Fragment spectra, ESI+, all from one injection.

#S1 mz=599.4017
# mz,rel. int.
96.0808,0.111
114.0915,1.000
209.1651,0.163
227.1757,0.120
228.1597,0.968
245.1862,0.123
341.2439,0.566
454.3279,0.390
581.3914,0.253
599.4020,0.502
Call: The ion is C30H55N4O8+. Likely class: Fatty Acyls. Elutes at 297 s.
Annotated peaks: 96.0808 C6H10N+ | 114.0915 C6H12NO+ | 209.1651 C12H21N2O+ | 227.1757 C12H23N2O2+ | 228.1597 C12H22NO3+ | 245.1862 C12H25N2O3+ | 341.2439 C18H33N2O4+ | 454.3279 C24H44N3O5+ (loss of C6H11NO3) | 581.3914 C30H53N4O7+ (loss of H2O) | 599.4020 precursor

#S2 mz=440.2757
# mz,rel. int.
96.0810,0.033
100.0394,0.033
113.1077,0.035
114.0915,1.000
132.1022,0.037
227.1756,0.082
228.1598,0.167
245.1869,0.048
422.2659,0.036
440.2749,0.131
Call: Formula only (level 4): ion C22H38N3O6+; adduct uncertain. Elutes at 292 s.
Annotated peaks: 114.0915 C6H12NO+ | 227.1756 C12H23N2O2+ | 228.1598 C12H22NO3+ | 245.1869 C12H25N2O3+ (loss of C10H13NO3) | 440.2749 precursor

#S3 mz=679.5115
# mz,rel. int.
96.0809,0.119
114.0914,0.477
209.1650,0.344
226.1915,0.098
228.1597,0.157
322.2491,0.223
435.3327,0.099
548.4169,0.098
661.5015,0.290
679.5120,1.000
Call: The ion is C36H67N6O6+. Likely class: Lactams. Elutes at 299 s.
Annotated peaks: 96.0809 C6H10N+ | 114.0914 C6H12NO+ | 209.1650 C12H21N2O+ | 226.1915 C12H24N3O+ | 228.1597 C12H22NO3+ | 322.2491 C18H32N3O2+ | 435.3327 C24H43N4O3+ | 548.4169 C30H54N5O4+ (loss of C6H13NO2) | 661.5015 C36H65N6O5+ (loss of H2O) | 679.5120 precursor

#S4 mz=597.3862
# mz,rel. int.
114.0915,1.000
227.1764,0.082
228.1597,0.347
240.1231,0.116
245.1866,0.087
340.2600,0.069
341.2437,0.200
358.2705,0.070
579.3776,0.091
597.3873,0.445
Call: Best formula C30H52N4O8 as [M+H]+; not identified further. Elutes at 293 s.
Annotated peaks: 114.0915 C6H12NO+ | 227.1764 C12H23N2O2+ | 228.1597 C12H22NO3+ | 240.1231 C12H18NO4+ | 245.1866 C12H25N2O3+ | 340.2600 C18H34N3O3+ | 341.2437 C18H33N2O4+ | 358.2705 C18H36N3O4+ | 579.3776 C30H51N4O7+ (loss of H2O) | 597.3873 precursor

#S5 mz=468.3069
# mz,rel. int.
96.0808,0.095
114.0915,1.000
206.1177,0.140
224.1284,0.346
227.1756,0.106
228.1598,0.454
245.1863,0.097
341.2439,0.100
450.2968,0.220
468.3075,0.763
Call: The ion is C24H42N3O6+. Elutes at 300 s.
Annotated peaks: 96.0808 C6H10N+ | 114.0915 C6H12NO+ | 206.1177 C12H16NO2+ | 224.1284 C12H18NO3+ | 227.1756 C12H23N2O2+ | 228.1598 C12H22NO3+ | 245.1863 C12H25N2O3+ | 341.2439 C18H33N2O4+ (loss of C6H9NO2) | 450.2968 C24H40N3O5+ (loss of H2O) | 468.3075 precursor

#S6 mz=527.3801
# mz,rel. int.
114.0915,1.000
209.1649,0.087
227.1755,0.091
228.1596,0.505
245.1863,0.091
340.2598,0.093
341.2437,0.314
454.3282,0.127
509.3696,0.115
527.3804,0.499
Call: C27H51N4O6+; most likely C27H50N4O6 as [M+H]+. No structure assigned. Likely class: Fatty Acyls. Elutes at 299 s.
Ranked candidates for C27H50N4O6 [M+H]+: CCC(=O)NCCCCCC(=O)NCCCCCC(=O)NCCCCCC(=O)NCCCCCC(=O)O (in silico) (0.22) | not listed (0.78)
Annotated peaks: 114.0915 C6H12NO+ | 209.1649 C12H21N2O+ | 227.1755 C12H23N2O2+ | 228.1596 C12H22NO3+ | 245.1863 C12H25N2O3+ | 340.2598 C18H34N3O3+ (loss of C9H17NO3) | 341.2437 C18H33N2O4+ (loss of C9H18N2O2) | 454.3282 C24H44N3O5+ (loss of C3H7NO) | 509.3696 C27H49N4O5+ (loss of H2O) | 527.3804 precursor

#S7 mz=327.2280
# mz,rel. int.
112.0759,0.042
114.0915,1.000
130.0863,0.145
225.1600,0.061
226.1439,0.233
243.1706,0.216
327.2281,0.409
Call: The ion is C17H31N2O4+. Elutes at 304 s.
Annotated peaks: 112.0759 C6H10NO+ | 114.0915 C6H12NO+ | 130.0863 C6H12NO2+ (loss of C11H19NO2) | 225.1600 C12H21N2O2+ (loss of C5H10O2) | 226.1439 C12H20NO3+ (loss of C5H11NO) | 243.1706 C12H23N2O3+ (loss of C5H8O) | 327.2281 precursor

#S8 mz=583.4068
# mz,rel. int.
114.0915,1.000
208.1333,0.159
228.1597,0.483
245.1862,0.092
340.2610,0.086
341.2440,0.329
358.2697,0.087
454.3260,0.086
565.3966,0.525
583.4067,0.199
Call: C30H55N4O7+; most likely C30H54N4O7 as [M+H]+. No structure assigned. Elutes at 303 s.
Annotated peaks: 114.0915 C6H12NO+ | 208.1333 C12H18NO2+ | 228.1597 C12H22NO3+ | 245.1862 C12H25N2O3+ | 341.2440 C18H33N2O4+ | 358.2697 C18H36N3O4+ | 565.3966 C30H53N4O6+ (loss of H2O) | 583.4067 precursor

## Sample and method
Source given for the study: Ocean Environmental Samples
MS platform: Q Exactive
Sample: method: Q Exactive LC-MS
Data set: 220420 PlumesBlooms EnvMetabOrbi
